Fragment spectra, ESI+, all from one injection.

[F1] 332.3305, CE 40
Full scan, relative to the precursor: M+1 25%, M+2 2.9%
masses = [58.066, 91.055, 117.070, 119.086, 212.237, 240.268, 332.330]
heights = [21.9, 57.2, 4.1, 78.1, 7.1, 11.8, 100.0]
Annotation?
Ion formula probably C23H42N+. Observed at 805 s.
Peaks:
  m/z 332.330 precursor
  m/z 240.268 C16H34N+ (loss of C7H8)
  m/z 119.086 C9H11+
  m/z 117.070 C9H9+
  m/z 91.055 C7H7+
  m/z 58.066 C3H8N+
Possible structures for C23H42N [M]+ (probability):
  dodecyl-[(4-ethylphenyl)methyl]-dimethylazanium, CCCCCCCCCCCC[N+](C)(C)Cc1ccc(CC)cc1: 27%
  Benzyl-dimethyl-tetradecylammonium, CCCCCCCCCCCCCC[N+](C)(C)Cc1ccccc1: 8%
  dodecyl-dimethyl-(1-phenylpropan-2-yl)azanium, CCCCCCCCCCCC[N+](C)(C)C(C)Cc1ccccc1: 6%
  other: 59%

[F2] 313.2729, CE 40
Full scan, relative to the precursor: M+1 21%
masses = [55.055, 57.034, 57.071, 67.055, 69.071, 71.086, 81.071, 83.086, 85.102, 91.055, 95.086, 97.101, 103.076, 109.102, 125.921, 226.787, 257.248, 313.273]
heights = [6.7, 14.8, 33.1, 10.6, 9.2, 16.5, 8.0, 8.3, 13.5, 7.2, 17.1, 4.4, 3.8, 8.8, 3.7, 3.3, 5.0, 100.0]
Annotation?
The ion is C19H37O3+. Likely class: Glycerolipids. Observed at 808 s.
Peaks:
  m/z 313.273 precursor
  m/z 257.248 C16H33O2+ (loss of C3H4O)
  m/z 109.102 C8H13+
  m/z 103.076 C5H11O2+
  m/z 97.101 C7H13+
  m/z 95.086 C7H11+
  m/z 91.055 C7H7+
  m/z 85.102 C6H13+
  m/z 83.086 C6H11+
  m/z 81.071 C6H9+
  m/z 71.086 C5H11+
  m/z 69.071 C5H9+
  m/z 67.055 C5H7+
  m/z 57.071 C4H9+
  m/z 57.034 C3H5O+
  m/z 55.055 C4H7+

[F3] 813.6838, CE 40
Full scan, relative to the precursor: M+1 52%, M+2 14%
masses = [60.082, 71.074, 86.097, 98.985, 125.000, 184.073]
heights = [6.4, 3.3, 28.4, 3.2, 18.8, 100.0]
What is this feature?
SM 42:2;O2, C47H93N2O6P, [M+H]+; sphingomyelin by its class-specific fragments. Observed at 800 s.
Peaks:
  m/z 184.073 C5H15NO4P+
  m/z 125.000 C2H6O4P+
  m/z 86.097 C5H12N+
  m/z 60.082 C3H10N+

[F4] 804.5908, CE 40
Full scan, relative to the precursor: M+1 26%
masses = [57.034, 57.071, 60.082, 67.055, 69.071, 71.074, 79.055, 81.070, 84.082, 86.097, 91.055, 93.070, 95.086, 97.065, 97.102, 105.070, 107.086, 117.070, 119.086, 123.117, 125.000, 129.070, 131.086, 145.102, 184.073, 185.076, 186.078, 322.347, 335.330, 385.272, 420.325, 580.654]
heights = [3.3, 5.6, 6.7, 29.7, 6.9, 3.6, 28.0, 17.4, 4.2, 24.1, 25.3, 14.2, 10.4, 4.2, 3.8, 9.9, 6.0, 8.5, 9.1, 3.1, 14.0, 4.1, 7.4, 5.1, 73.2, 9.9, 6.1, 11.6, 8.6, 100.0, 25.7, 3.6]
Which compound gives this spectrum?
The ion is C47H83NO7P+. Observed at 806 s.
Peaks:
  m/z 420.325 C22H47NO4P+
  m/z 385.272 C18H42O6P+
  m/z 335.330 C23H43O+
  m/z 322.347 C22H44N+
  m/z 184.073 C5H15NO4P+
  m/z 145.102 C11H13+
  m/z 131.086 C10H11+
  m/z 129.070 C10H9+
  m/z 125.000 C2H6O4P+
  m/z 119.086 C9H11+
  m/z 117.070 C9H9+
  m/z 107.086 C8H11+
  m/z 105.070 C8H9+
  m/z 97.065 C6H9O+
  m/z 95.086 C7H11+
  m/z 93.070 C7H9+
  m/z 91.055 C7H7+
  m/z 86.097 C5H12N+
  m/z 84.082 C5H10N+
  m/z 81.070 C6H9+
  m/z 79.055 C6H7+
  m/z 69.071 C5H9+
  m/z 67.055 C5H7+
  m/z 60.082 C3H10N+
  m/z 57.071 C4H9+

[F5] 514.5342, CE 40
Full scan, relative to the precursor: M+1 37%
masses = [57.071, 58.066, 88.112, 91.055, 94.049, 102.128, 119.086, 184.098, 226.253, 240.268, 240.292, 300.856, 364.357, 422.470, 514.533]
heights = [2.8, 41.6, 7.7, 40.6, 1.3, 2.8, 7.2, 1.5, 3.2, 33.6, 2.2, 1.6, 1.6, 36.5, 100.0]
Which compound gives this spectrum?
C36H68N+; most likely C36H68N as [M]+. No structure assigned. Likely class: Benzene and substituted derivatives. Observed at 803 s.
Peaks:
  m/z 514.533 precursor
  m/z 240.268 C16H34N+
  m/z 226.253 C15H32N+
  m/z 119.086 C9H11+
  m/z 102.128 C6H16N+
  m/z 91.055 C7H7+
  m/z 88.112 C5H14N+
  m/z 58.066 C3H8N+
  m/z 57.071 C4H9+
Possible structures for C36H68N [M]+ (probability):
  benzyl-methyl-di(tetradecyl)azanium, CCCCCCCCCCCCCC[N+](C)(CCCCCCCCCCCCCC)Cc1ccccc1: 30%
  CCCCCCCCCCCCCCCCCCCCCCCCCCC[N+](C)(C)Cc1ccccc1 (in silico): 4%
  CCCCCCCCCCCCCCC[N+](C)(CCCCCCCCCCCCC)Cc1ccccc1 (in silico): 4%
  other: 62%

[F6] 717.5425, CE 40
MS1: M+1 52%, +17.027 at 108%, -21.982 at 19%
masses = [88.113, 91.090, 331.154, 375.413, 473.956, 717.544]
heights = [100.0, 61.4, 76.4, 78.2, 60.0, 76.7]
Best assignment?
No confident match or formula. Observed at 800 s.

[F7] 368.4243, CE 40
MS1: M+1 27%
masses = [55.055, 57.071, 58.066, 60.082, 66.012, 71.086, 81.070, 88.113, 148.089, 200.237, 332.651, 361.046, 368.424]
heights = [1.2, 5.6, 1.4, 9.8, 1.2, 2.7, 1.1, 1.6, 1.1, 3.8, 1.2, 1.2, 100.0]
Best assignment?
The ion is C25H54N+. Observed at 806 s.
Peaks:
  m/z 368.424 precursor
  m/z 200.237 C13H30N+
  m/z 88.113 C5H14N+
  m/z 71.086 C5H11+
  m/z 60.082 C3H10N+
  m/z 58.066 C3H8N+
  m/z 57.071 C4H9+
  m/z 55.055 C4H7+

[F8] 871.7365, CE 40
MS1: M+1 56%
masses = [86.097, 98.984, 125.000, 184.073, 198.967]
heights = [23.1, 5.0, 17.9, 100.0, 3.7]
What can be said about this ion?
Unknown. Observed at 806 s.

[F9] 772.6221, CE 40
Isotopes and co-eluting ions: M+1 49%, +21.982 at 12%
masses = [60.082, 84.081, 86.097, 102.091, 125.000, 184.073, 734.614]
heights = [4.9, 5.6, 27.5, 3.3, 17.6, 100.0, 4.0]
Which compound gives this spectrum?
[M+H]+ of PC O-36:2, C44H86NO7P (rule-based lipid annotation). Observed at 802 s.
Peaks:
  m/z 184.073 C5H15NO4P+
  m/z 125.000 C2H6O4P+
  m/z 86.097 C5H12N+
  m/z 84.081 C5H10N+
  m/z 60.082 C3H10N+

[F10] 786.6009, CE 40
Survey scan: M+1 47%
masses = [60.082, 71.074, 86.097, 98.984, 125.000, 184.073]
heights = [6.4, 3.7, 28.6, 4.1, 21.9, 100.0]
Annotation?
Lipid: PC 36:2 (C44H84NO8P, [M+H]+). Observed at 802 s.
Peaks:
  m/z 184.073 C5H15NO4P+
  m/z 125.000 C2H6O4P+
  m/z 98.984 H4O4P+
  m/z 86.097 C5H12N+
  m/z 60.082 C3H10N+

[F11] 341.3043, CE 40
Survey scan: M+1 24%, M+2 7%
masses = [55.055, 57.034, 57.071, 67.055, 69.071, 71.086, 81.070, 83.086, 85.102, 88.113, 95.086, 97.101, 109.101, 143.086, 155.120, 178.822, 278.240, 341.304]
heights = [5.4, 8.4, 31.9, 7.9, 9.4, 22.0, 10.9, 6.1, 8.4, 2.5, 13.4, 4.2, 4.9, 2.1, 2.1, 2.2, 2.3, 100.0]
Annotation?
The ion is C21H41O3+. Likely class: Glycerolipids. May be an in-source fragment. Observed at 797 s.
Peaks:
  m/z 341.304 precursor
  m/z 109.101 C8H13+
  m/z 97.101 C7H13+
  m/z 95.086 C7H11+
  m/z 85.102 C6H13+
  m/z 83.086 C6H11+
  m/z 81.070 C6H9+
  m/z 71.086 C5H11+
  m/z 69.071 C5H9+
  m/z 67.055 C5H7+
  m/z 57.071 C4H9+
  m/z 57.034 C3H5O+
  m/z 55.055 C4H7+

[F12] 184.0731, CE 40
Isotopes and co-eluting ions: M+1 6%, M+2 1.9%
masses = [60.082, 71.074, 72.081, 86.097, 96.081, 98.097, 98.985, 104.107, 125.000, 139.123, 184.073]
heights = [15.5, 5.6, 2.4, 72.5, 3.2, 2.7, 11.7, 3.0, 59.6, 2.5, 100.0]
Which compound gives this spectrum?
The ion is C5H15NO4P+. Observed at 804 s.
Peaks:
  m/z 184.073 precursor
  m/z 125.000 C2H6O4P+ (loss of C3H9N)
  m/z 104.107 C5H14NO+ (loss of HPO3)
  m/z 98.985 H4O4P+ (loss of C5H11N)
  m/z 86.097 C5H12N+ (loss of H3PO4)
  m/z 60.082 C3H10N+

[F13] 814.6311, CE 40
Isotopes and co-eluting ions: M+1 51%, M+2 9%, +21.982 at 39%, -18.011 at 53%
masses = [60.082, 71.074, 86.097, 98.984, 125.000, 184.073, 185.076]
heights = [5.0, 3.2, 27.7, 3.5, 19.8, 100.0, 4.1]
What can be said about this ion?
Level 3: PC 38:2 | C46H88NO8P | [M+H]+. Observed at 799 s.
Peaks:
  m/z 184.073 C5H15NO4P+
  m/z 125.000 C2H6O4P+
  m/z 86.097 C5H12N+
  m/z 60.082 C3H10N+

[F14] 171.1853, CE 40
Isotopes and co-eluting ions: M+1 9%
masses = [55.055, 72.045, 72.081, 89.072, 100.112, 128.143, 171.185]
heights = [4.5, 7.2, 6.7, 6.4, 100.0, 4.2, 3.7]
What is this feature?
C10H23N2+; most likely C10H22N2 as [M+H]+. No structure assigned. Observed at 803 s.
Peaks:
  m/z 171.185 precursor
  m/z 128.143 C8H18N+ (loss of C2H5N)
  m/z 100.112 C6H14N+ (loss of C4H9N)
  m/z 72.081 C4H10N+ (loss of C6H13N)
  m/z 55.055 C4H7+

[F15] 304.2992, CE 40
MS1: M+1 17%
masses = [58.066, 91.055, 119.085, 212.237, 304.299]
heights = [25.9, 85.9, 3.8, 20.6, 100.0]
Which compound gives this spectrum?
Benzododecinium, CCCCCCCCCCCC[N+](C)(C)Cc1ccccc1 or a close isomer (C21H38N, [M]+). Likely class: Benzene and substituted derivatives. Observed at 801 s.
Peaks:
  m/z 304.299 precursor
  m/z 119.085 C9H11+
  m/z 91.055 C7H7+
  m/z 58.066 C3H8N+
Possible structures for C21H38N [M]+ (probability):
  Benzododecinium, CCCCCCCCCCCC[N+](C)(C)Cc1ccccc1: 97%
  other: 3%

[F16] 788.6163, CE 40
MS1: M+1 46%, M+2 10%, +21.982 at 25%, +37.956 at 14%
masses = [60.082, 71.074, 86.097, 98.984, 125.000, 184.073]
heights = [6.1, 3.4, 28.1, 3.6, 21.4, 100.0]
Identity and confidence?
PC 36:1, C44H86NO8P, [M+H]+; phosphatidylcholine by its class-specific fragments. Observed at 798 s.
Peaks:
  m/z 184.073 C5H15NO4P+
  m/z 125.000 C2H6O4P+
  m/z 86.097 C5H12N+
  m/z 60.082 C3H10N+

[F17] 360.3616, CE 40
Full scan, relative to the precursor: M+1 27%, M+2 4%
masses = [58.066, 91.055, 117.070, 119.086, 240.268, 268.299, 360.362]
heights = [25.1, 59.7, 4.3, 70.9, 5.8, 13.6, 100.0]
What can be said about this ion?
C25H46N+; most likely C25H46N as [M]+. No structure assigned. Observed at 798 s.
Peaks:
  m/z 360.362 precursor
  m/z 268.299 C18H38N+ (loss of C7H8)
  m/z 240.268 C16H34N+
  m/z 119.086 C9H11+
  m/z 117.070 C9H9+
  m/z 91.055 C7H7+
  m/z 58.066 C3H8N+
Possible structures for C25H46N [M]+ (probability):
  (4-ethylphenyl)methyl-dimethyl-tetradecylazanium, CCCCCCCCCCCCCC[N+](C)(C)Cc1ccc(CC)cc1: 49%
  Cetalkonium, CCCCCCCCCCCCCCCC[N+](C)(C)Cc1ccccc1: 13%
  other: 38%

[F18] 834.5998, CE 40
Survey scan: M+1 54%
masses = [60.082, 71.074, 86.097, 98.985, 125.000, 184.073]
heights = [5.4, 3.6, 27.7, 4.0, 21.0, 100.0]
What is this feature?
PC 40:6, C48H84NO8P, [M+H]+; phosphatidylcholine by its class-specific fragments. Only the total of carbons and double bonds is known. Observed at 794 s.
Peaks:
  m/z 184.073 C5H15NO4P+
  m/z 125.000 C2H6O4P+
  m/z 86.097 C5H12N+
  m/z 60.082 C3H10N+

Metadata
Organism: Mus musculus
MS platform: Thermo Q Exactive Plus Orbitrap
Sample metadata: method: positive ion mode, reversed phase C18; genotype: Fgf21 floxed control (wild type); material: heart; treatment: sham surgery (control); time: 2 weeks post-surgery
Study: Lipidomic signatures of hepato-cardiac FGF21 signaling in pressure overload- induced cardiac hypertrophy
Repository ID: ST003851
